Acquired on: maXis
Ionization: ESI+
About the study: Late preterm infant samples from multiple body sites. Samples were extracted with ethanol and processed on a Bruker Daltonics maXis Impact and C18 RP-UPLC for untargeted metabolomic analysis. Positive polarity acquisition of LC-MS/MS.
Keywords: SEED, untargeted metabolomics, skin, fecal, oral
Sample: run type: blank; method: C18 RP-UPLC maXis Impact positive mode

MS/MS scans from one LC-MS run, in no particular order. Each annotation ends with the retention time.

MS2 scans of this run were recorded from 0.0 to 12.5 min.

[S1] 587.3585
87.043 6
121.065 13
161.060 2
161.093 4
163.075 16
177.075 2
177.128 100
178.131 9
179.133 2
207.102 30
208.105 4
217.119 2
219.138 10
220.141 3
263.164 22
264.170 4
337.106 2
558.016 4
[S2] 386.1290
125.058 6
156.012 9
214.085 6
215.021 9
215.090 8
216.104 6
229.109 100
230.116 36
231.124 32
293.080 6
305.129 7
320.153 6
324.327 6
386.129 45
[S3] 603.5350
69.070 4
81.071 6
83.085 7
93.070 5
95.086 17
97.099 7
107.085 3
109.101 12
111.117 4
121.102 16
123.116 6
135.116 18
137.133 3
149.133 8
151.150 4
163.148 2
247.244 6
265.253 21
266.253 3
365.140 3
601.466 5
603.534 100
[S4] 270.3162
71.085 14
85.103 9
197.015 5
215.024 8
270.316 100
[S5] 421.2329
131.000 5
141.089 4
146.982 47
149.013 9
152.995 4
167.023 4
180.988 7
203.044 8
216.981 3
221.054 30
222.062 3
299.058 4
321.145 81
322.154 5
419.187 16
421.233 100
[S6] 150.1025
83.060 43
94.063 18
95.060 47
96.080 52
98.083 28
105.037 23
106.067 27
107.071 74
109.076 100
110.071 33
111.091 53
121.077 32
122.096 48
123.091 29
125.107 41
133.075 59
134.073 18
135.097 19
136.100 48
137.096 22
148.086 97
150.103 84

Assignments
S1 (587.3585): [M+H]+ of C34H50O8; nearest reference Cc1cc(CCC(=O)OCCOCCOCCOC(=O)CCc2cc(C)c(O)c(C(C)(C)C)c2)cc(C(C)(C)C)c1O, or a close isomer. Retention 7.5 min.
Peak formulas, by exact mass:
263.164 C16H23O3+
219.138 C14H19O2+
207.102 C12H15O3+
177.128 C12H17O+
163.075 C10H11O2+
121.065 C8H9O+
87.043 C4H7O2+
S2 (386.1290): Ion C18H20N5O3S+, likely [M+H]+ of C18H19N5O3S; structure open. Retention 5.4 min.
Candidates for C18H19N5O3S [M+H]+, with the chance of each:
0.11 Nc1ccc(S(=O)(=O)Nc2nc3ccccc3nc2N2CCOCC2)cc1
0.89 other
Peak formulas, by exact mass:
386.129 C18H20N5O3S+ (precursor)
320.153 C18H18N5O+ (loss of H2O2S)
231.124 C12H15N4O+
230.116 C14H16NO2+
229.109 C12H13N4O+
215.090 C14H15S+
156.012 C6H6NO2S+
S3 (603.5350): Ion C39H71O4+, likely [M+H-H2O]+ of C39H72O5; structure open. Retention 9.4 min.
Peak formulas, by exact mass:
603.534 C39H71O4+ (precursor)
265.253 C18H33O+
247.244 C18H31+
163.148 C12H19+
149.133 C11H17+
137.133 C10H17+
135.116 C10H15+
123.116 C9H15+
121.102 C9H13+
111.117 C8H15+
109.101 C8H13+
107.085 C8H11+
95.086 C7H11+
93.070 C7H9+
83.085 C6H11+
81.071 C6H9+
69.070 C5H9+
S4 (270.3162): Composition C18H40N+; not identified further. Class: Organonitrogen compounds. Retention 7.8 min.
Peak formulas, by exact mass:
270.316 C18H40N+ (precursor)
85.103 C6H13+
71.085 C5H11+
S5 (421.2329): Composition C18H39NaO7P+; not identified further. Retention 6.8 min.
Peak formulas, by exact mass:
421.233 C18H39NaO7P+ (precursor)
321.145 C12H27NaO6P+
203.044 C6H13NaO4P+
146.982 C2H5NaO4P+
141.089 C6H14NaO2+
S6 (150.1025): Composition C8H12N3+; not identified further. Retention 12.2 min.
Peak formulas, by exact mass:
150.103 C8H12N3+ (precursor)
134.073 C7H8N3+ (loss of CH4)
133.075 C8H9N2+ (loss of NH3)
123.091 C7H11N2+ (loss of HCN)
121.077 C7H9N2+ (loss of CH3N)
111.091 C6H11N2+ (loss of C2HN)
110.071 C5H8N3+ (loss of C3H4)
109.076 C6H9N2+ (loss of C2H3N)
106.067 C7H8N+ (loss of CH4N2)
96.080 C6H10N+ (loss of C2H2N2)
95.060 C5H7N2+ (loss of C3H5N)
83.060 C4H7N2+ (loss of C4H5N)
